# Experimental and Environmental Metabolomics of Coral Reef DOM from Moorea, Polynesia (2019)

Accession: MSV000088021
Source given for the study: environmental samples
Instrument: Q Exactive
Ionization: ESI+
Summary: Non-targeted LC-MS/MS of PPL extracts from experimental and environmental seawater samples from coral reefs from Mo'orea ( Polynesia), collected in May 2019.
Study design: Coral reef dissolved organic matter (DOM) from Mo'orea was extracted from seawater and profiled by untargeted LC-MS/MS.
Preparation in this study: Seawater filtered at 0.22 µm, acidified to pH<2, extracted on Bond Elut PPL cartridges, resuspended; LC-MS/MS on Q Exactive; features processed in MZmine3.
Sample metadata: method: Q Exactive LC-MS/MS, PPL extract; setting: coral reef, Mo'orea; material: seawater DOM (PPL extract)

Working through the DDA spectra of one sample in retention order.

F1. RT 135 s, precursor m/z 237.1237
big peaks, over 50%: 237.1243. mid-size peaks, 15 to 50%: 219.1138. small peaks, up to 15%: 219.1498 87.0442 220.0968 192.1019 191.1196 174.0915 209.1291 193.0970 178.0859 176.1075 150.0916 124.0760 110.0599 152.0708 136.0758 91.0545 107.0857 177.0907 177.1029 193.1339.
Ion formula C12H17N2O3+; adduct and structure open. (p = 0.99).
Annotated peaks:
237.1243 C12H17N2O3+ (precursor)
220.0968 C12H14NO3+
219.1138 C12H15N2O2+
209.1291 C11H17N2O2+
193.1339 C11H17N2O+
193.0970 C10H13N2O2+
192.1019 C11H14NO2+
178.0859 C10H12NO2+
177.1029 C10H13N2O+
177.0907 C11H13O2+
176.1075 C11H14NO+
174.0915 C11H12NO+
152.0708 C8H10NO2+
150.0916 C9H12NO+
136.0758 C8H10NO+
124.0760 C7H10NO+
110.0599 C6H8NO+
107.0857 C8H11+
91.0545 C7H7+
87.0442 C4H7O2+

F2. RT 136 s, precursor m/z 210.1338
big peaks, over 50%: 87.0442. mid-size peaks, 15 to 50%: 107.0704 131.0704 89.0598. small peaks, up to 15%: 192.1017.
Ion formula C8H20NO5+; adduct and structure open. (p = 1.00).
Annotated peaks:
131.0704 C6H11O3+
107.0704 C4H11O3+
89.0598 C4H9O2+
87.0442 C4H7O2+

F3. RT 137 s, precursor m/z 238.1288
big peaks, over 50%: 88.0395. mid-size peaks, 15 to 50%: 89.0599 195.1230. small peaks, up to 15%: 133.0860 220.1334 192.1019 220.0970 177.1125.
Ion formula C9H20NO6+; adduct and structure open. Class: Carboxylic acids and derivatives. (p = 1.00).
Annotated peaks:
195.1230 C8H19O5+
89.0599 C4H9O2+
88.0395 C3H6NO2+

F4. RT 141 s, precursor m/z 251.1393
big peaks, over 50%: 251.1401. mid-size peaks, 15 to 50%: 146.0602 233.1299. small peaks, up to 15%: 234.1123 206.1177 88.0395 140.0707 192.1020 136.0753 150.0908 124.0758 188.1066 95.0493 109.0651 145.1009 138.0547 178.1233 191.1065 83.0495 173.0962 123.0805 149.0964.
Ion formula C13H19N2O3+; adduct and structure open. (p = 0.99).
Annotated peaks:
251.1401 C13H19N2O3+ (precursor)
234.1123 C13H16NO3+
206.1177 C12H16NO2+
192.1020 C11H14NO2+
191.1065 C12H15O2+
188.1066 C12H14NO+
178.1233 C11H16NO+
173.0962 C12H13O+
150.0908 C9H12NO+
149.0964 C10H13O+
146.0602 C9H8NO+
140.0707 C7H10NO2+
138.0547 C7H8NO2+
136.0753 C8H10NO+
124.0758 C7H10NO+
123.0805 C8H11O+
109.0651 C7H9O+
95.0493 C6H7O+
88.0395 C3H6NO2+
83.0495 C5H7O+

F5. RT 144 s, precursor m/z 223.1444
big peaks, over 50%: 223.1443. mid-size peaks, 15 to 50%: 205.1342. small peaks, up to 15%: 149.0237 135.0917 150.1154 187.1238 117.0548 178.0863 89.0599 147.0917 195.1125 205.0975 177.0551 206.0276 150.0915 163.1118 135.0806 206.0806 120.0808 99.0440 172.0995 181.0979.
Ion formula C12H19N2O2+; adduct and structure open. (p = 1.00).
Annotated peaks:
223.1443 C12H19N2O2+ (precursor)
205.1342 C12H17N2O+
195.1125 C10H15N2O2+
187.1238 C12H15N2+
181.0979 C9H13N2O2+
178.0863 C10H12NO2+
163.1118 C11H15O+
150.1154 C9H14N2+•
150.0915 C9H12NO+
147.0917 C9H11N2+
135.0917 C8H11N2+
135.0806 C9H11O+
120.0808 C8H10N+
99.0440 C5H7O2+

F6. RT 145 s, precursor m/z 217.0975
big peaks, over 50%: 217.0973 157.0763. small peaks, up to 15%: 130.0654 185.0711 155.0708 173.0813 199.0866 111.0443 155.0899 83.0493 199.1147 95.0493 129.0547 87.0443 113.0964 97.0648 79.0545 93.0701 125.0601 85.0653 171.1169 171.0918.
Ion formula C12H13N2O2+; adduct and structure open. (p = 0.99).
Annotated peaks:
217.0973 C12H13N2O2+ (precursor)
199.0866 C12H11N2O+
185.0711 C11H9N2O+
157.0763 C10H9N2+
130.0654 C9H8N+
111.0443 C6H7O2+
95.0493 C6H7O+
83.0493 C5H7O+

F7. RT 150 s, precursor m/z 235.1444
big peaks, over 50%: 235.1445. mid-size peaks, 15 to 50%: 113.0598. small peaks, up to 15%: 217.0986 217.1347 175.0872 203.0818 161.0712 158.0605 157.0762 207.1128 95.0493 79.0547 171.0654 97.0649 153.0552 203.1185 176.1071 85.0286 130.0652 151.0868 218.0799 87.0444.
Ion formula C13H19N2O2+; adduct and structure open. (p = 0.90).
Annotated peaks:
235.1445 C13H19N2O2+ (precursor)
217.1347 C13H17N2O+
207.1128 C11H15N2O2+
203.1185 C12H15N2O+
176.1071 C11H14NO+
175.0872 C10H11N2O+
161.0712 C9H9N2O+
158.0605 C10H8NO+
157.0762 C10H9N2+
151.0868 C8H11N2O+
130.0652 C9H8N+
113.0598 C6H9O2+
97.0649 C6H9O+
95.0493 C6H7O+
87.0444 C4H7O2+
85.0286 C4H5O2+
79.0547 C6H7+

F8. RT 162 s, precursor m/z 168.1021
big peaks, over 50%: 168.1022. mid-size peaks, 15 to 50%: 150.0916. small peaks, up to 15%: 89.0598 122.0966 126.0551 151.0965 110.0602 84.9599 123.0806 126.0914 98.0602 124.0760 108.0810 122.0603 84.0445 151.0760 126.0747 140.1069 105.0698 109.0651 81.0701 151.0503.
Ion formula C9H14NO2+; adduct and structure open. (p = 1.00).
Annotated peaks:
168.1022 C9H14NO2+ (precursor)
150.0916 C9H12NO+
126.0914 C7H12NO+
126.0551 C6H8NO2+
124.0760 C7H10NO+
123.0806 C8H11O+
122.0966 C8H12N+
122.0603 C7H8NO+
110.0602 C6H8NO+
108.0810 C7H10N+
98.0602 C5H8NO+
84.0445 C4H6NO+

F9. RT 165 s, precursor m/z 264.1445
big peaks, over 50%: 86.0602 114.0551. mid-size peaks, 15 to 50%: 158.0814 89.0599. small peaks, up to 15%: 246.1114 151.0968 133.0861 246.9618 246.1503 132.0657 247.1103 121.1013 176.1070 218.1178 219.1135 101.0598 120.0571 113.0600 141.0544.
Likely formula C11H21NO6 ([M+H]+, ion C11H22NO6+). Class: Carboxylic acids and derivatives. (p = 0.94).
Annotated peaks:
158.0814 C7H12NO3+
151.0968 C6H15O4+
132.0657 C5H10NO3+
114.0551 C5H8NO2+
89.0599 C4H9O2+
86.0602 C4H8NO+

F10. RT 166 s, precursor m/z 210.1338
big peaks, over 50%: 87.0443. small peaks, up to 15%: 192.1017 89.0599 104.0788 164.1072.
Likely formula C8H16O5 ([M+NH4]+, ion C8H20NO5+). (p = 0.99).
Structure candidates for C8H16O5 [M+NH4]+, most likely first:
2-[2-(2-hydroxyethoxy)ethoxy]ethyl acetate, CC(=O)OCCOCCOCCO, p=28%
something else, p=72%
Annotated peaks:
87.0443 C4H7O2+

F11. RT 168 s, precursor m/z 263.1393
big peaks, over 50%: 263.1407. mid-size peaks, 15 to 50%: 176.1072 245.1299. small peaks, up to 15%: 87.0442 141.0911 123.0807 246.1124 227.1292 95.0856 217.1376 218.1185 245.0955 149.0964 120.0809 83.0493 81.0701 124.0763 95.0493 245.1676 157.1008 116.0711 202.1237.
Ion formula C14H19N2O3+; adduct and structure open. (p = 0.99).
Annotated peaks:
263.1407 C14H19N2O3+ (precursor)
246.1124 C14H16NO3+
218.1185 C13H16NO2+
202.1237 C13H16NO+
176.1072 C11H14NO+
157.1008 C12H13+
149.0964 C10H13O+
141.0911 C8H13O2+
124.0763 C7H10NO+
123.0807 C8H11O+
120.0809 C8H10N+
116.0711 C5H10NO2+
95.0856 C7H11+
95.0493 C6H7O+
87.0442 C4H7O2+
83.0493 C5H7O+
81.0701 C6H9+

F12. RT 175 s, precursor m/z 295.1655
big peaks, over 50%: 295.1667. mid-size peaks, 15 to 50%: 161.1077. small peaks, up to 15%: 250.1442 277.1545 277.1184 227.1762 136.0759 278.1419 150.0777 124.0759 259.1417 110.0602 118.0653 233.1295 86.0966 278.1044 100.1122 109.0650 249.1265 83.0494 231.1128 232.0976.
Ion formula C15H23N2O4+; adduct and structure open. (p = 0.96).
Annotated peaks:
295.1667 C15H23N2O4+ (precursor)
277.1545 C15H21N2O3+
250.1442 C14H20NO3+
233.1295 C13H17N2O2+
232.0976 C13H14NO3+
231.1128 C13H15N2O2+
161.1077 C10H13N2+
136.0759 C8H10NO+
124.0759 C7H10NO+
118.0653 C8H8N+
110.0602 C6H8NO+
109.0650 C7H9O+
100.1122 C6H14N+
86.0966 C5H12N+
83.0494 C5H7O+
